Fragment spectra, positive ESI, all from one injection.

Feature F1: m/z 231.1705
[86.0965, 100](C5H12N+ (C6H11NO3 lost)) [214.1441, 25](C11H20NO3+ (NH3 lost)) [196.1338, 15](C11H18NO2+ (H2O + NH3 lost)) [72.0811, 11](C4H10N+ (C7H13NO3 lost)) [197.1178, 8] [179.1069, 8] [170.1177, 6](C9H16NO2+ (C2H7NO lost)) [69.0702, 6](C5H9+ (C6H14N2O3 lost)) [172.1333, 6](C9H18NO2+ (C2H5NO lost)) [215.1281, 6] [87.0999, 5] [62.0605, 5](C2H8NO+ (C9H15NO2 lost)) [184.1337, 5](C10H18NO2+ (CH5NO lost)) [151.1120, 4](C10H15O+ (CH8N2O2 lost)) [100.0758, 4] [83.0857, 3] [101.0598, 3] [231.1702, 3](C11H23N2O3+ (precursor)) [55.0547, 3] [140.1074, 3] [153.0912, 2] [154.1229, 2] [111.0806, 2] [107.0856, 2] [195.1021, 2] [133.1016, 2] [112.0759, 2] [99.0442, 2] [129.0549, 2] [95.0857, 2] [97.1013, 2] [84.0809, 2] [125.0964, 2] [137.0964, 2] [118.0865, 2] [213.1126, 2]
What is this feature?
Likely formula C11H22N2O3 ([M+H]+, ion C11H23N2O3+). (p = 0.93). RT 2.5 min.

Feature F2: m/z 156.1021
[156.1020, 100](C8H14NO2+ (precursor)) [69.0702, 30](C5H9+ (C3H5NO2 lost)) [95.0856, 26](C7H11+ (CH3NO2 lost)) [97.0649, 25](C6H9O+ (C2H5NO lost)) [106.9921, 23] [138.0917, 20](C8H12NO+ (H2O lost)) [125.0029, 19] [139.0758, 15](C8H11O2+ (NH3 lost)) [111.0806, 14](C7H11O+ (CH3NO lost)) [126.0916, 13](C7H12NO+ (CH2O lost)) [93.0700, 11](C7H9+ (CH5NO2 lost)) [110.0966, 10](C7H12N+ (CH2O2 lost)) [110.0715, 10] [97.0078, 9] [110.0602, 8](C6H8NO+ (C2H6O lost)) [67.0546, 7](C5H7+ (C3H7NO2 lost)) [55.0548, 6](C4H7+ (C4H7NO2 lost)) [98.0965, 5](C6H12N+ (C2H2O2 lost)) [141.0913, 5] [78.9973, 5] [109.1014, 5] [83.0857, 4](C6H11+ (C2H3NO2 lost)) [71.0495, 4](C4H7O+ (C4H7NO lost)) [81.0701, 4](C6H9+ (C2H5NO2 lost)) [109.0649, 4](C7H9O+ (CH5NO lost)) [128.1074, 4](C7H14NO+ (CO lost)) [133.0527, 3] [82.0652, 3](C5H8N+ (C3H6O2 lost)) [111.9685, 3] [96.0810, 3](C6H10N+ (C2H4O2 lost)) [95.0492, 3](C6H7O+ (C2H7NO lost)) [79.0544, 2](C6H7+ (C2H7NO2 lost)) [96.0444, 2](C5H6NO+ (C3H8O lost)) [99.0804, 2](C6H11O+ (C2H3NO lost)) [58.0656, 2](C3H8N+ (C5H6O2 lost)) [112.0758, 2](C6H10NO+ (C2H4O lost))
Annotation?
Ion formula C8H14NO2+; adduct and structure open. (p = 1.00). RT 2.5 min.

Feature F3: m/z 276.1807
[99.0441, 100](C5H7O2+ (C8H19NO3 lost)) [125.0964, 84](C8H13O+ (C5H13NO4 lost)) [107.0856, 36](C8H11+ (C5H15NO5 lost)) [143.1069, 28](C8H15O2+ (C5H11NO3 lost)) [241.1435, 25](C13H21O4+ (H2O + NH3 lost)) [160.0757, 16](C10H10NO+ (C3H16O4 lost)) [71.0495, 9](C4H7O+) [126.0997, 6] [100.0474, 5] [223.1331, 4](C13H19O3+ (2 H2O + NH3 lost)) [83.0493, 4](C5H7O+ (C8H19NO4 lost)) [242.1464, 4] [59.0496, 4] [83.0857, 3] [81.0701, 3] [108.0891, 3] [181.0862, 3] [97.1013, 3] [97.0649, 3] [95.0854, 3] [85.0649, 3] [144.1102, 3] [55.0547, 3] [126.0919, 2] [123.0808, 2] [101.0598, 2] [72.0810, 2] [109.1013, 2] [95.0492, 2] [79.0544, 2] [205.1227, 2] [93.0699, 2] [153.0912, 2] [119.0858, 2] [70.0655, 2] [132.0116, 2]
Which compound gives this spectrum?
Likely formula C13H22O5 ([M+NH4]+, ion C13H26NO5+). (p = 0.98). RT 2.7 min.

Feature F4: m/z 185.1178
[121.1015, 100](C9H13+ (CH2O2 + H2O lost)) [123.0807, 72](C8H11O+ (C2H6O2 lost)) [81.0701, 54](C6H9+ (C4H8O3 lost)) [139.1122, 42](C9H15O+ (CH2O2 lost)) [95.0856, 40](C7H11+ (C3H6O3 lost)) [71.0495, 30](C4H7O+ (C6H10O2 lost)) [123.1171, 28](C9H15+ (CH2O3 lost)) [167.1068, 24](C10H15O2+ (H2O lost)) [107.0857, 22](C8H11+ (C2H6O3 lost)) [140.1074, 20] [185.1177, 19](C10H17O3+ (precursor)) [125.0601, 19](C7H9O2+ (C3H8O lost)) [85.0286, 17](C4H5O2+ (C6H12O lost)) [79.0545, 17](C6H7+ (C4H10O3 lost)) [151.0756, 15](C9H11O2+ (CH6O lost)) [109.0650, 15](C7H9O+ (C3H8O2 lost)) [149.0964, 14](C10H13O+ (2 H2O lost)) [125.0964, 13](C8H13O+ (C2H4O2 lost)) [93.0700, 11](C7H9+ (C3H8O3 lost)) [105.0700, 11](C8H9+ (C2H8O3 lost)) [141.0915, 10](C8H13O2+ (C2H4O lost)) [126.0553, 10] [97.0649, 10](C6H9O+ (C4H8O2 lost)) [122.1047, 9] [124.0760, 8] [117.9799, 8] [169.0861, 8](C9H13O3+ (CH4 lost)) [57.0340, 8](C3H5O+ (C7H12O2 lost)) [114.0552, 8] [86.0965, 7] [168.0811, 7] [126.0916, 7] [127.0758, 7](C7H11O2+ (C3H6O lost)) [85.0650, 7](C5H9O+ (C5H8O2 lost)) [170.1543, 7] [111.0806, 6](C7H11O+ (C3H6O2 lost))
Identity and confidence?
Likely formula C10H16O3 ([M+H]+, ion C10H17O3+). (p = 0.88). RT 2.5 min.

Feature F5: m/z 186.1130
[126.0916, 100](C7H12NO+ (C2H4O2 lost)) [186.1129, 33](C9H16NO3+ (precursor)) [83.0857, 12](C6H11+ (C3H5NO3 lost)) [127.0949, 8] [55.0547, 5](C4H7+ (C5H9NO3 lost)) [138.0917, 4](C8H12NO+ (CH4O2 lost)) [123.0807, 3] [168.1021, 2] [121.1014, 2] [170.1177, 2] [140.1074, 2] [81.0700, 2] [156.1020, 2] [95.0856, 2] [110.0966, 1] [69.0338, 1] [98.0965, 1] [83.0493, 1] [71.0495, 1]
What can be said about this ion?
Ion formula C9H16NO3+; adduct and structure open. (p = 0.99). RT 2.6 min.

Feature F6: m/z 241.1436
[99.0441, 100](C5H7O2+ (C8H14O2 lost)) [125.0964, 41](C8H13O+ (C5H8O3 lost)) [107.0856, 34](C8H11+ (C5H10O4 lost)) [59.0496, 16](C3H7O+ (C10H14O3 lost)) [71.0494, 13](C4H7O+ (C9H14O3 lost)) [143.1070, 7](C8H15O2+ (C5H6O2 lost)) [165.0912, 6](C10H13O2+ (C3H8O2 lost)) [83.0493, 5](C5H7O+ (C8H14O3 lost)) [100.0474, 4] [179.1069, 4](C11H15O2+ (C2H6O2 lost)) [123.0807, 4] [126.0996, 3] [119.0858, 3] [207.1383, 3] [149.0963, 3] [108.0890, 3] [121.1014, 3] [223.1331, 3] [81.0700, 3] [109.0650, 3] [161.0961, 3] [207.1018, 3] [163.1117, 3] [111.0442, 2] [83.0857, 2] [95.0492, 2] [95.0856, 2] [137.0964, 2] [101.0598, 2] [79.0544, 2] [205.1226, 2] [167.1069, 2] [85.0648, 2] [127.0756, 2] [93.0698, 2] [105.0701, 2]
Annotation?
Ion formula C13H21O4+; adduct and structure open. (p = 0.99). RT 2.7 min.

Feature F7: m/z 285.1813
[285.1810, 100](C14H25N2O4+ (precursor)) [172.1334, 16](C9H18NO2+ (C5H7NO2 lost)) [239.1755, 9](C13H23N2O2+ (CH2O2 lost)) [70.0654, 9](C4H8N+) [207.1258, 9](C12H17NO2+•) [167.0705, 7](C9H11O3+ (C5H14N2O lost)) [122.0967, 6](C8H12N+ (C6H13NO4 lost)) [101.0598, 4](C5H9O2+ (C9H16N2O2 lost)) [163.0754, 4] [113.0710, 4](C5H9N2O+ (C9H16O3 lost)) [95.0856, 4](C7H11+ (C7H14N2O4 lost)) [135.0807, 4](C9H11O+ (C5H14N2O3 lost)) [195.1022, 4](C11H15O3+ (C3H10N2O lost)) [173.1374, 3] [154.1228, 3](C9H16NO+ (C5H9NO3 lost)) [154.0864, 3](C8H12NO2+ (C6H13NO2 lost)) [127.0758, 3](C7H11O2+ (C7H14N2O2 lost)) [99.0441, 3](C5H7O2+ (C9H18N2O2 lost)) [109.0650, 3](C7H9O+ (C7H16N2O3 lost)) [124.1124, 3](C8H14N+ (C6H11NO4 lost)) [136.0761, 3](C8H10NO+ (C6H15NO3 lost)) [107.0494, 3](C7H7O+ (C7H18N2O3 lost)) [55.0547, 2](C4H7+) [126.0917, 2](C7H12NO+ (C7H13NO3 lost)) [93.0700, 2](C7H9+ (C7H16N2O4 lost)) [213.1124, 2](C11H17O4+ (C3H8N2 lost)) [95.0492, 2](C6H7O+ (C8H18N2O3 lost)) [105.0701, 2](C8H9+ (C6H16N2O4 lost)) [111.0805, 2](C7H11O+ (C7H14N2O3 lost)) [251.1646, 2] [172.0606, 2](C7H10NO4+ (C7H15N lost)) [151.0756, 2](C9H11O2+ (C5H14N2O2 lost)) [107.0856, 2](C8H11+ (C6H14N2O4 lost)) [84.0808, 2](C5H10N+) [155.1068, 2](C9H15O2+ (C5H10N2O2 lost)) [86.0966, 2](C5H12N+ (C9H13NO4 lost))
Annotation?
Best ion formula, uncertain: C14H25N2O4+. (p = 0.67). RT 2.6 min.

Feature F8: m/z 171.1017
[143.1070, 100](C8H15O2+ (CO lost)) [125.0964, 63](C8H13O+ (CH2O2 lost)) [107.0857, 49](C8H11+ (CH2O2 + H2O lost)) [71.0495, 32](C4H7O+ (C5H8O2 lost)) [153.0912, 28](C9H13O2+ (H2O lost)) [100.1122, 18] [97.1013, 17](C7H13+ (C2H2O3 lost)) [171.1018, 12](C9H15O3+ (precursor)) [55.0547, 12](C4H7+ (C5H8O3 lost)) [111.0443, 12](C6H7O2+ (C3H8O lost)) [85.0649, 11](C5H9O+ (C4H6O2 lost)) [81.0701, 11](C6H9+ (C3H6O3 lost)) [83.0857, 10](C6H11+ (C3H4O3 lost)) [144.1104, 10] [99.0442, 9](C5H7O2+ (C4H8O lost)) [109.1014, 9](C8H13+ (CH2O3 lost)) [67.0546, 8](C5H7+ (C4H8O3 lost)) [93.0700, 8](C7H9+ (C2H6O3 lost)) [142.1468, 7] [111.0806, 7](C7H11O+ (C2H4O2 lost)) [69.0702, 6](C5H9+ (C4H6O3 lost)) [126.0998, 6] [138.0919, 6] [69.0339, 6](C4H5O+ (C5H10O2 lost)) [95.0856, 6](C7H11+ (C2H4O3 lost)) [79.0545, 5](C6H7+ (C3H8O3 lost)) [130.9668, 5] [108.0890, 5] [83.0493, 4](C5H7O+ (C4H8O2 lost)) [110.0603, 4] [110.0967, 4] [97.0649, 4] [73.0651, 4] [89.0710, 4] [148.9773, 3] [112.0759, 3]
Best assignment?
Ion formula C9H15O3+; adduct and structure open. (p = 1.00). RT 2.6 min.

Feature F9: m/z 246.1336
[169.0861, 100](C9H13O3+ (C2H7NO2 lost)) [229.1071, 49](C11H17O5+ (NH3 lost)) [183.1020, 49](C10H15O3+ (CH5NO2 lost)) [121.1014, 21](C9H13+ (C2H7NO5 lost)) [211.0968, 21](C11H15O4+ (H2O + NH3 lost)) [86.0965, 19] [211.1333, 17] [193.0865, 16](C11H13O3+ (2 H2O + NH3 lost)) [153.0912, 16](C9H13O2+ (C2H7NO3 lost)) [124.0873, 15] [72.0811, 15] [193.1229, 14] [165.0913, 13](C10H13O2+ (CH7NO3 lost)) [99.0442, 11](C5H7O2+ (C6H13NO3 lost)) [170.0894, 9] [141.0915, 9](C8H13O2+ (C3H7NO3 lost)) [146.1178, 9] [133.1015, 9](C10H13+ (CH7NO5 lost)) [189.0915, 8] [228.1022, 7] [121.0651, 7](C8H9O+ (C3H11NO4 lost)) [123.0807, 7](C8H11O+ (C3H9NO4 lost)) [230.1104, 7] [184.1052, 6] [119.0859, 6](C9H11+ (C2H9NO5 lost)) [109.0650, 6](C7H9O+ (C4H11NO4 lost)) [83.0857, 6](C6H11+ (C5H9NO5 lost)) [95.0856, 6](C7H11+ (C4H9NO5 lost)) [163.1118, 6] [135.1171, 6](C10H15+ (CH5NO5 lost)) [182.0971, 6] [55.0547, 5](C4H7+ (C7H13NO5 lost)) [175.1120, 5] [81.0701, 5](C6H9+ (C5H11NO5 lost)) [147.1169, 5] [147.0807, 5](C10H11O+ (CH9NO4 lost))
What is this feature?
Likely formula C11H16O5 ([M+NH4]+, ion C11H20NO5+). (p = 0.96). RT 2.6 min.

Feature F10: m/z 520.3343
[89.0598, 100](C4H9O2+ from *CCOCCO) [133.0862, 61](C6H13O3+ from *CCOCCOCCO) [177.1124, 12](C8H17O4+ from *CCOCCOCCOCCO) [87.0442, 10](C4H7O2+) [90.0631, 4] [134.0896, 3] [131.0706, 3](C6H11O3+) [221.1384, 2](C10H21O5+ from *CCOCCOCCOCCOCCO) [73.0651, 2](C4H9O+) [503.3067, 2](C22H47O12+ (NH3 lost)) [175.0966, 1](C8H15O4+) [178.1158, 1] [117.0912, 1]
Which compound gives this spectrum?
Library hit: undecaethylene glycol; C22H46O12; [M+NH4]+; OCCOCCOCCOCCOCCOCCOCCOCCOCCOCCOCCO. RT 2.7 min.

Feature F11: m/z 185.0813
[153.0548, 100](C8H9O3+ (CH4O lost)) [126.0916, 49] [125.0600, 40](C7H9O2+ (C2H4O2 lost)) [185.0813, 34](C9H13O4+ (precursor)) [154.0626, 24](C8H10O3+•) [170.0578, 7] [110.0364, 6] [83.0857, 6](C6H11+ (C3H2O4 lost)) [169.0497, 6](C8H9O4+ (CH4 lost)) [154.0579, 6] [121.1014, 5] [139.0394, 3] [55.0547, 3] [107.0857, 3] [126.0633, 3] [71.0494, 2] [139.1121, 2] [81.0700, 2] [155.0658, 2] [109.0650, 2] [85.0285, 2] [149.0962, 2] [123.1170, 2] [111.0442, 2] [167.1067, 2] [168.1022, 1] [97.0649, 1] [123.0807, 1] [125.0964, 1] [95.0856, 1] [123.0442, 1] [93.0699, 1] [141.0550, 1] [79.0544, 1] [127.0392, 1] [75.0443, 1]
Best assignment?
Likely formula C9H12O4 ([M+H]+, ion C9H13O4+). (p = 0.99). RT 2.6 min.
Chance of each structure for C9H12O4 [M+H]+: 20% 2,4,5-trimethoxyphenol, COc1cc(OC)c(OC)cc1O; 8% 3,4,5-Trimethoxyphenol, COc1cc(O)cc(OC)c1OC; 72% other

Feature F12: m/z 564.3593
[89.0597, 100](C4H9O2+ from *CCOCCO) [133.0862, 55](C6H13O3+ from *CCOCCOCCO) [87.0441, 11](C4H7O2+) [177.1124, 10](C8H17O4+ from *CCOCCOCCOCCO) [90.0631, 5] [134.0895, 4] [131.0706, 3](C6H11O3+) [73.0650, 2](C4H9O+) [175.0967, 2](C8H15O4+) [222.1125, 1] [221.1383, 1](C10H21O5+ from *CCOCCOCCOCCOCCO) [178.1157, 1]
Best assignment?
dodecaethylene glycol, C24H50O13, [M+NH4]+, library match (level 2). SMILES OCCOCCOCCOCCOCCOCCOCCOCCOCCOCCOCCOCCO. RT 2.7 min.

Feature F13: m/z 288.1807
[128.0709, 100](C6H10NO2+ (C8H16O3 lost)) [174.0764, 69](C7H12NO4+ (C7H14O lost)) [156.0657, 62](C7H10NO3+ (C7H16O2 lost)) [288.1810, 20](C14H26NO5+ (precursor)) [101.0598, 16](C5H9O2+ (C9H17NO3 lost)) [167.0705, 8] [195.1022, 6](C11H15O3+ (C3H11NO2 lost)) [175.0799, 6] [126.0916, 5](C7H12NO+ (C7H14O4 lost)) [129.0743, 5] [157.0689, 5] [99.0441, 5](C5H7O2+ (C9H19NO3 lost)) [242.1751, 5](C13H24NO3+ (CH2O2 lost)) [237.1124, 4] [135.0807, 4] [207.1385, 4] [84.0809, 4] [149.0965, 4] [213.1125, 4] [107.0493, 4] [163.0755, 4] [255.1226, 4] [55.0547, 4] [107.0857, 4] [127.0757, 3] [100.0758, 3] [133.1017, 3] [209.1541, 3] [153.0912, 3] [125.0963, 3] [247.0261, 3] [270.2063, 3] [83.0493, 2] [109.0651, 2] [253.1437, 2] [95.0856, 2]
Identity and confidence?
Likely formula C14H25NO5 ([M+H]+, ion C14H26NO5+). (p = 0.87). RT 2.6 min.

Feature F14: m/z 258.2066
[258.2065, 100](C14H28NO3+ (precursor)) [240.1960, 42](C14H26NO2+ (H2O lost)) [111.0806, 37](C7H11O+ (C7H17NO2 lost)) [243.1232, 13] [99.0441, 12](C5H7O2+ (C9H21NO lost)) [101.0598, 12](C5H9O2+ (C9H19NO lost)) [207.1021, 11] [97.0649, 11](C6H9O+ (C8H19NO2 lost)) [95.0856, 10](C7H11+ (C7H17NO3 lost)) [125.0964, 10](C8H13O+ (C6H15NO2 lost)) [165.0914, 9] [225.1124, 8] [205.1228, 8] [123.0807, 8](C8H11O+ (C6H17NO2 lost)) [179.1070, 7] [141.0915, 7](C8H13O2+ (C6H15NO lost)) [223.1333, 7] [167.1069, 7] [207.1384, 7] [112.0838, 7] [181.1229, 6](C11H17O2+ (C3H11NO lost)) [163.1118, 6](C11H15O+ (C3H13NO2 lost)) [93.0699, 6](C7H9+ (C7H19NO3 lost)) [84.0809, 6](C5H10N+ (C9H18O3 lost)) [222.1855, 6](C14H24NO+ (2 H2O lost)) [241.1992, 6] [121.1014, 6](C9H13+ (C5H15NO3 lost)) [189.0914, 6] [109.0650, 6](C7H9O+ (C7H19NO2 lost)) [81.0701, 6](C6H9+ (C8H19NO3 lost)) [95.0492, 6](C6H7O+ (C8H21NO2 lost)) [161.0964, 5] [145.1017, 5](C11H13+ (C3H15NO3 lost)) [85.0650, 5](C5H9O+ (C9H19NO2 lost)) [70.0655, 5](C4H8N+ (C10H20O3 lost)) [149.0965, 5]
Annotation?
Likely formula C14H27NO3 ([M+H]+, ion C14H28NO3+). (p = 0.90). RT 2.5 min.
Chance of each structure for C14H27NO3 [M+H]+: 12% CC1NC(CCCCCCCC(=O)O)CCC1O; 88% other

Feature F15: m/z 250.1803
[250.1802, 100](C15H24NO2+ (precursor)) [150.1279, 61](C10H16N+ (C5H8O2 lost)) [101.0598, 23](C5H9O2+ (C10H15N lost)) [59.0496, 21](C3H7O+ (C12H17NO lost)) [55.0547, 16](C4H7+ (C11H17NO2 lost)) [151.1312, 6] [83.0493, 5](C5H7O+ (C10H17NO lost)) [99.0441, 4](C5H7O2+ (C10H17N lost)) [105.0701, 2](C8H9+ (C7H15NO2 lost)) [117.0912, 2] [174.0916, 2] [232.0970, 2] [93.0700, 1] [81.0701, 1] [57.0340, 1] [107.0857, 1] [102.0632, 1] [145.1013, 1] [186.0919, 1] [109.0649, 1] [108.0809, 1] [158.0963, 1] [204.1022, 1] [85.0648, 1] [157.1012, 1] [233.1650, 1] [123.0805, 1] [125.0962, 1] [56.0581, 1] [95.0855, 1] [149.0962, 1] [145.0321, 1] [153.0911, 1] [71.0495, 1] [95.0491, 1] [67.0546, 1]
Annotation?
Ion formula C15H24NO2+; adduct and structure open. (p = 1.00). RT 2.7 min.

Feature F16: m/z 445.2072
[265.1436, 100](C15H21O4+ (C6H12O6 lost)) [193.0865, 23](C11H13O3+) [247.1330, 22](C15H19O3+ (C6H14O7 lost)) [111.0442, 18](C6H7O2+) [266.1469, 17] [175.0757, 10](C11H11O2+) [199.1123, 9](C14H15O+) [187.1122, 8](C13H15O+) [217.1225, 8](C14H17O2+) [159.1169, 7](C12H15+) [159.0806, 7](C11H11O+) [229.1224, 6](C15H17O2+) [211.1121, 6](C15H15O+) [95.0492, 6](C6H7O+) [147.0807, 6](C10H11O+) [145.1015, 6](C11H13+) [119.0858, 5](C9H11+) [155.1068, 5] [189.0914, 5](C12H13O2+) [105.0700, 5](C8H9+) [85.0285, 4](C4H5O2+) [201.1280, 4](C14H17O+) [248.1364, 4] [123.0807, 4](C8H11O+) [235.1330, 3] [121.1014, 3](C9H13+) [167.1068, 3] [173.1328, 3](C13H17+) [194.0898, 3] [133.0651, 3](C9H9O+) [149.0963, 3] [93.0700, 3] [131.0858, 2](C10H11+) [183.1174, 2](C14H15+) [161.0962, 2](C11H13O+) [157.1013, 2](C12H13+)
Which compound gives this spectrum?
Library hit: CC(C=CC1(O)C2(C)COC1(C)CC(OC1OC(CO)C(O)C(O)C1O)C2)=CC(=O)O; C21H32O10; [M+H]+. No standard was run, so an isomer is possible. RT 2.5 min.

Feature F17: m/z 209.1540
[123.0807, 100](C8H11O+ (C5H10O lost)) [151.1119, 71](C10H15O+ (C3H6O lost)) [133.1015, 65](C10H13+ (C3H8O2 lost)) [99.0441, 62](C5H7O2+ (C8H14 lost)) [153.0912, 52](C9H13O2+ (C4H8 lost)) [99.0805, 52](C6H11O+ (C7H10O lost)) [93.0699, 41](C7H9+ (C6H12O2 lost)) [125.0964, 40](C8H13O+ (C5H8O lost)) [121.1014, 36](C9H13+ (C4H8O2 lost)) [71.0495, 36](C4H7O+ (C9H14O lost)) [209.1540, 30](C13H21O2+ (precursor)) [107.0856, 29](C8H11+ (C5H10O2 lost)) [109.1013, 25](C8H13+ (C5H8O2 lost)) [149.1327, 24](C11H17+ (C2H4O2 lost)) [131.0859, 24](C10H11+ (C3H10O2 lost)) [85.0649, 24](C5H9O+ (C8H12O lost)) [105.0700, 23](C8H9+ (C5H12O2 lost)) [109.0650, 23](C7H9O+ (C6H12O lost)) [135.0807, 21](C9H11O+ (C4H10O lost)) [149.0599, 21] [173.1328, 20](C13H17+ (2 H2O lost)) [119.0858, 20](C9H11+ (C4H10O2 lost)) [81.0701, 20](C6H9+ (C7H12O2 lost)) [95.0856, 18](C7H11+ (C6H10O2 lost)) [69.0338, 17](C4H5O+ (C9H16O lost)) [167.1432, 16](C11H19O+ (C2H2O lost)) [149.0963, 15](C10H13O+ (C3H8O lost)) [111.0806, 15](C7H11O+ (C6H10O lost)) [127.0756, 14](C7H11O2+ (C6H10 lost)) [191.1434, 14](C13H19O+ (H2O lost)) [123.1171, 14](C9H15+ (C4H6O2 lost)) [193.1229, 14](C12H17O2+ (CH4 lost)) [147.1171, 14](C11H15+ (C2H6O2 lost)) [124.0760, 11] [145.1015, 11](C11H13+ (C2H8O2 lost)) [105.0337, 11](C7H5O+ (C6H16O lost))
Best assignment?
Ion formula C13H21O2+; adduct and structure open. (p = 1.00). RT 2.7 min.

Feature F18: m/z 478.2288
[115.0392, 100](C5H7O3+) [107.0493, 76](C7H7O+) [97.0285, 69](C5H5O2+) [133.0499, 60](C5H9O4+) [87.0442, 42](C4H7O2+) [69.0339, 41](C4H5O+) [85.0286, 36](C4H5O2+) [149.0963, 34](C10H13O+) [149.0600, 33](C9H9O2+) [173.0966, 18](C12H13O+) [150.0763, 18](C5H12NO4+) [245.1175, 16](C15H17O3+) [84.0810, 14] [203.0710, 14](C12H11O3+) [145.0499, 13](C6H9O4+) [191.1071, 13](C12H15O2+) [173.0601, 11](C11H9O2+) [215.1069, 9](C14H15O2+) [89.0598, 9](C4H9O2+) [131.0496, 8](C9H7O+) [127.0393, 8](C6H7O3+) [185.0967, 7](C13H13O+) [275.1277, 7] [108.0527, 7] [86.0965, 7] [233.1175, 7](C14H17O3+) [57.0340, 6](C3H5O+) [70.0655, 5] [150.0997, 5] [55.0547, 5](C4H7+) [116.0425, 5] [197.0968, 5](C14H13O+) [150.0635, 5] [119.0495, 5](C8H7O+) [116.0708, 4] [133.0865, 4](C6H13O3+)
What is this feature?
Ion formula C21H36NO11+; adduct and structure open. (p = 1.00). RT 2.5 min.

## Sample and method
Organism: Homo sapiens
Instrument: Q Exactive
Study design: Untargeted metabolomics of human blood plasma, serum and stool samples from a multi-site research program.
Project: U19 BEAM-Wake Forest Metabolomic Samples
Tags: Serum, Plasma, Fecal
